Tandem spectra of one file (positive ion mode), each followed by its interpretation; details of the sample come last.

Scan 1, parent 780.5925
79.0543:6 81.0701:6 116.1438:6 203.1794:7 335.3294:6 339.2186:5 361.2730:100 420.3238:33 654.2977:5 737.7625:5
The ion is C45H83NO7P+. Likely class: Glycerophospholipids. RT = 10.3 min CE 22.5.
Peaks:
  79.0543 = C6H7+
  81.0701 = C6H9+
  116.1438 = C7H18N+
  203.1794 = C15H23+
  335.3294 = C23H43O+
  361.2730 = C23H37O3+

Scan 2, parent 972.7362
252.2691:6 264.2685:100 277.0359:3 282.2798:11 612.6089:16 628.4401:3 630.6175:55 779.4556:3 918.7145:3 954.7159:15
Likely formula C54H101NO13 ([M+H]+, ion C54H102NO13+). Likely class: Sphingolipids. RT = 10.3 min CE 22.5.
Peaks:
  252.2691 = C17H34N+
  264.2685 = C18H34N+
  282.2798 = C18H36NO+
  612.6089 = C42H78NO+
  630.6175 = C42H80NO2+

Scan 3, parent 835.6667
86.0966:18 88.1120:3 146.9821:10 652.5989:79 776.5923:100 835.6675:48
[M+Na]+ of SM 42:2;O2, C47H93N2O6P. RT = 10.3 min CE 22.5.
Peaks:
  86.0966 = C5H12N+
  146.9821 = C2H5NaO4P+
  776.5923 = C44H84NNaO6P+ loss of C3H9N
  835.6675 = C47H93N2NaO6P+ precursor

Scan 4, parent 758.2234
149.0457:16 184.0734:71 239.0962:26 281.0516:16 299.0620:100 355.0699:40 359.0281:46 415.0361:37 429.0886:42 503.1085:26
Unassigned. RT = 10.3 min CE 22.5.

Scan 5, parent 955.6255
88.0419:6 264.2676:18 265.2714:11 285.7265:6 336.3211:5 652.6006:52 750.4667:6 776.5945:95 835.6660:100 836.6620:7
Unknown. RT = 10.3 min CE 22.5.

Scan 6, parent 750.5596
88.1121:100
Unknown. RT = 10.4 min CE 22.5.

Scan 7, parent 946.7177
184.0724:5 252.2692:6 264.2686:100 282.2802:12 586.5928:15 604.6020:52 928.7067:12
Likely formula C52H99NO13 ([M+H]+, ion C52H100NO13+). Likely class: Sphingolipids. RT = 10.4 min CE 22.5.
Peaks:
  252.2692 = C17H34N+
  264.2686 = C18H34N+
  282.2802 = C18H36NO+
  586.5928 = C40H76NO+
  604.6020 = C40H78NO2+
  928.7067 = C52H98NO12+ loss of H2O

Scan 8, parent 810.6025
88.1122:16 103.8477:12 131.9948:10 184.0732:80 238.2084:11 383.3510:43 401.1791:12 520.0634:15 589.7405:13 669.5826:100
The ion is C46H85NO8P+. Likely class: Glycerophospholipids. RT = 10.4 min CE 22.5.
Peaks:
  88.1122 = C5H14N+
  184.0732 = C5H15NO4P+
  383.3510 = C24H47O3+
  669.5826 = C44H77O4+

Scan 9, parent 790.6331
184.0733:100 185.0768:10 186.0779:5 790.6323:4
The ion is C44H89NO8P+. Likely class: Glycerophospholipids. RT = 10.4 min CE 22.5.
Peaks:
  184.0733 = C5H15NO4P+
  790.6323 = C44H89NO8P+ precursor

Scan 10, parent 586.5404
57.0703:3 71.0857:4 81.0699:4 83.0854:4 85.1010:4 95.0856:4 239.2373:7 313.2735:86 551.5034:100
diacylglycerol; DG 16:0_16:0; C35H68O5; [M+NH4]+. RT = 10.4 min CE 22.5.
Peaks:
  71.0857 = C5H11+
  95.0856 = C7H11+
  239.2373 = C16H31O+
  313.2735 = C19H37O3+
  551.5034 = C35H67O4+ loss of H2O + NH3

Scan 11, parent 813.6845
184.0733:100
[M+H]+ of SM 42:2;O2, C47H93N2O6P. RT = 10.4 min CE 22.5.
Peaks:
  184.0733 = C5H15NO4P+

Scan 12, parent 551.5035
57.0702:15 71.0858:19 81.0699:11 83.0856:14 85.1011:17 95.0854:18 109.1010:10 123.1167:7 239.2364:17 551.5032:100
The ion is C35H67O4+. Likely class: Glycerolipids. RT = 10.4 min CE 22.5.
Peaks:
  57.0702 = C4H9+
  71.0858 = C5H11+
  81.0699 = C6H9+
  83.0856 = C6H11+
  85.1011 = C6H13+
  95.0854 = C7H11+
  109.1010 = C8H13+
  123.1167 = C9H15+
  239.2364 = C16H31O+
  551.5032 = C35H67O4+ precursor

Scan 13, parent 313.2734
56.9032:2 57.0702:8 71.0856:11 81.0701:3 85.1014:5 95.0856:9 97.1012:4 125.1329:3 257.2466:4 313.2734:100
The ion is C19H37O3+. Possibly formed in the source. RT = 10.4 min CE 22.5.
Peaks:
  57.0702 = C4H9+
  71.0856 = C5H11+
  81.0701 = C6H9+
  85.1014 = C6H13+
  95.0856 = C7H11+
  97.1012 = C7H13+
  125.1329 = C9H17+
  257.2466 = C16H33O2+ loss of C3H4O
  313.2734 = C19H37O3+ precursor

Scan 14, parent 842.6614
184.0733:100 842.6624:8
Likely formula C48H92NO8P ([M+H]+, ion C48H93NO8P+). Likely class: Glycerophospholipids. RT = 10.4 min CE 22.5.
Peaks:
  184.0733 = C5H15NO4P+
  842.6624 = C48H93NO8P+ precursor

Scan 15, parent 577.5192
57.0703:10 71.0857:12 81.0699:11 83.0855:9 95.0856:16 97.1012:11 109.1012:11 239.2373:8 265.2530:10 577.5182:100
The ion is C37H69O4+. Likely class: Glycerolipids. RT = 10.4 min CE 22.5.
Peaks:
  57.0703 = C4H9+
  71.0857 = C5H11+
  81.0699 = C6H9+
  83.0855 = C6H11+
  95.0856 = C7H11+
  97.1012 = C7H13+
  109.1012 = C8H13+
  239.2373 = C16H31O+
  265.2530 = C18H33O+
  577.5182 = C37H69O4+ precursor

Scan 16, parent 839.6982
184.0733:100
Level 3: SM 44:3;O2 | C49H95N2O6P | [M+H]+. RT = 10.4 min CE 22.5.
Peaks:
  184.0733 = C5H15NO4P+

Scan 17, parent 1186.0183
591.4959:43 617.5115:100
No annotation. RT = 10.4 min CE 22.5.

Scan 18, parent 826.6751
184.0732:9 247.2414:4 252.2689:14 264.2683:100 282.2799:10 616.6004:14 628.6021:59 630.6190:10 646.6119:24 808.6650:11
[M+H]+ of HexCer 42:2;O3, C48H91NO9. RT = 10.4 min CE 22.5.
Peaks:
  252.2689 = C17H34N+
  264.2683 = C18H34N+
  282.2799 = C18H36NO+
  616.6004 = C41H78NO2+
  628.6021 = C42H78NO2+
  630.6190 = C42H80NO2+
  646.6119 = C42H80NO3+
  808.6650 = C48H90NO8+ loss of H2O

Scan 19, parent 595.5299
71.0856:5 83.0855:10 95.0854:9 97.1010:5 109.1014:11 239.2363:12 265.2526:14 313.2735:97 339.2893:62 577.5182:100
Ion formula probably C37H71O5+. RT = 10.5 min CE 22.5.
Peaks:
  71.0856 = C5H11+
  83.0855 = C6H11+
  95.0854 = C7H11+
  97.1010 = C7H13+
  109.1014 = C8H13+
  239.2363 = C16H31O+
  265.2526 = C18H33O+
  313.2735 = C19H37O3+
  339.2893 = C21H39O3+
  577.5182 = C37H69O4+ loss of H2O

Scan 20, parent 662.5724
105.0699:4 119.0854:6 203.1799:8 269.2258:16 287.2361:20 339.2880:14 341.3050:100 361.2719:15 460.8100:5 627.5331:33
DG 18:0_20:4, C41H72O5, [M+NH4]+; diacylglycerol by its class-specific fragments. RT = 10.5 min CE 22.5.
Peaks:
  105.0699 = C8H9+
  119.0854 = C9H11+
  203.1799 = C15H23+
  269.2258 = C20H29+
  287.2361 = C20H31O+
  339.2880 = C21H39O3+
  341.3050 = C21H41O3+
  361.2719 = C23H37O3+
  627.5331 = C41H71O4+ loss of H2O + NH3

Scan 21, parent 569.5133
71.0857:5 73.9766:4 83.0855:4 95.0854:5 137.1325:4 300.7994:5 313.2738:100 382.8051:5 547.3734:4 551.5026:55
Likely formula C35H68O5 ([M+H]+, ion C35H69O5+). Likely class: Glycerolipids. RT = 10.5 min CE 22.5.
Peaks:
  71.0857 = C5H11+
  83.0855 = C6H11+
  95.0854 = C7H11+
  137.1325 = C10H17+
  313.2738 = C19H37O3+
  551.5026 = C35H67O4+ loss of H2O

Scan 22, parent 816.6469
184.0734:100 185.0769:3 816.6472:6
Likely formula C46H90NO8P ([M+H]+, ion C46H91NO8P+). Likely class: Glycerophospholipids. RT = 10.5 min CE 22.5.
Peaks:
  184.0734 = C5H15NO4P+
  816.6472 = C46H91NO8P+ precursor

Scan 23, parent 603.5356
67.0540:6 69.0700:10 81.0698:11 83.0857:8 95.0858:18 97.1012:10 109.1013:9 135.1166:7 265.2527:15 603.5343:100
The ion is C39H71O4+. Likely class: Glycerolipids. RT = 10.5 min CE 22.5.
Peaks:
  67.0540 = C5H7+
  69.0700 = C5H9+
  81.0698 = C6H9+
  83.0857 = C6H11+
  95.0858 = C7H11+
  97.1012 = C7H13+
  109.1013 = C8H13+
  135.1166 = C10H15+
  265.2527 = C18H33O+
  603.5343 = C39H71O4+ precursor

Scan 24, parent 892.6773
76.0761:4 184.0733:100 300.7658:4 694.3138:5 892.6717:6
[M+H]+ of PC 44:5, C52H94NO8P (rule-based lipid annotation). RT = 10.5 min CE 22.5.
Peaks:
  184.0733 = C5H15NO4P+
  892.6717 = C52H95NO8P+ precursor

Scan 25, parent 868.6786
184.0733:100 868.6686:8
Lipid: PC 42:3 (C50H94NO8P, [M+H]+). RT = 10.5 min CE 22.5.
Peaks:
  184.0733 = C5H15NO4P+
  868.6686 = C50H95NO8P+ precursor

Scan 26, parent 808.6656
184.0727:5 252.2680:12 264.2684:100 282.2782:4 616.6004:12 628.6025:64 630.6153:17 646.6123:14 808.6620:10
Level 3: HexCer 18:1;O2/24:2 | C48H89NO8 | [M+H]+. RT = 10.5 min CE 22.5.
Peaks:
  252.2680 = C17H34N+
  264.2684 = C18H34N+
  616.6004 = C41H78NO2+
  628.6025 = C42H78NO2+
  630.6153 = C42H80NO2+
  646.6123 = C42H80NO3+
  808.6620 = C48H90NO8+ precursor

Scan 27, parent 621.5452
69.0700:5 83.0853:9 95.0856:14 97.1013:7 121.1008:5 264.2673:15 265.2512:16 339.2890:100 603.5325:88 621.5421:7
Likely formula C39H72O5 ([M+H]+, ion C39H73O5+). Likely class: Glycerolipids. RT = 10.5 min CE 22.5.
Peaks:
  69.0700 = C5H9+
  83.0853 = C6H11+
  95.0856 = C7H11+
  97.1013 = C7H13+
  121.1008 = C9H13+
  265.2512 = C18H33O+
  339.2890 = C21H39O3+
  603.5325 = C39H71O4+ loss of H2O
  621.5421 = C39H73O5+ precursor

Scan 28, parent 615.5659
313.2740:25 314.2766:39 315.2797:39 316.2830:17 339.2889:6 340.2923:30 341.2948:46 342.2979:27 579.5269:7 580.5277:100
No confident match or formula. RT = 10.5 min CE 22.5.

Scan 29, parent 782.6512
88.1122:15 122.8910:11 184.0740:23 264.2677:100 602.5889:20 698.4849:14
Head-group and chain ions give hexosylceramide: HexCer 18:1;O2/22:1, C46H87NO8, [M+H]+. RT = 10.5 min CE 22.5.
Peaks:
  88.1122 = C5H14N+
  264.2677 = C18H34N+
  602.5889 = C40H76NO2+

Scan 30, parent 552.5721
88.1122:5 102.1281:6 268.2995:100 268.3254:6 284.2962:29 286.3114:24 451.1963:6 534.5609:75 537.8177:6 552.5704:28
Likely formula C36H73NO2 ([M+H]+, ion C36H74NO2+). RT = 10.5 min CE 22.5.
Peaks:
  88.1122 = C5H14N+
  102.1281 = C6H16N+
  268.2995 = C18H38N+
  284.2962 = C18H38NO+
  286.3114 = C18H40NO+
  534.5609 = C36H72NO+ loss of H2O
  552.5704 = C36H74NO2+ precursor
Candidates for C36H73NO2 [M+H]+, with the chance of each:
  N-[(2S,3R)-3-hydroxyoctadecan-2-yl]octadecanamide, CCCCCCCCCCCCCCCCCC(=O)NC(C)C(O)CCCCCCCCCCCCCCC: 0.30
  N-(12-hydroxyoctadecyl)octadecanamide, CCCCCCCCCCCCCCCCCC(=O)NCCCCCCCCCCCC(O)CCCCCC: 0.04
  not listed: 0.66

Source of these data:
Organism or sample type: Homo sapiens
Mass spectrometer: Thermo Q Exactive Orbitrap
Study design: Monophasic lipid extraction was characterised in HepG2 cancer cells. Cells were treated with a desaturase inhibitor for 24 h and compared with untreated controls to see changes in lipid families.
Sample: treatment: untreated control; time: 24 h; material: HepG2 cells; method: Reversed phase; Acquity CSH C18 (100 x 2.1mm, 1.7um); strain: HepG2
Data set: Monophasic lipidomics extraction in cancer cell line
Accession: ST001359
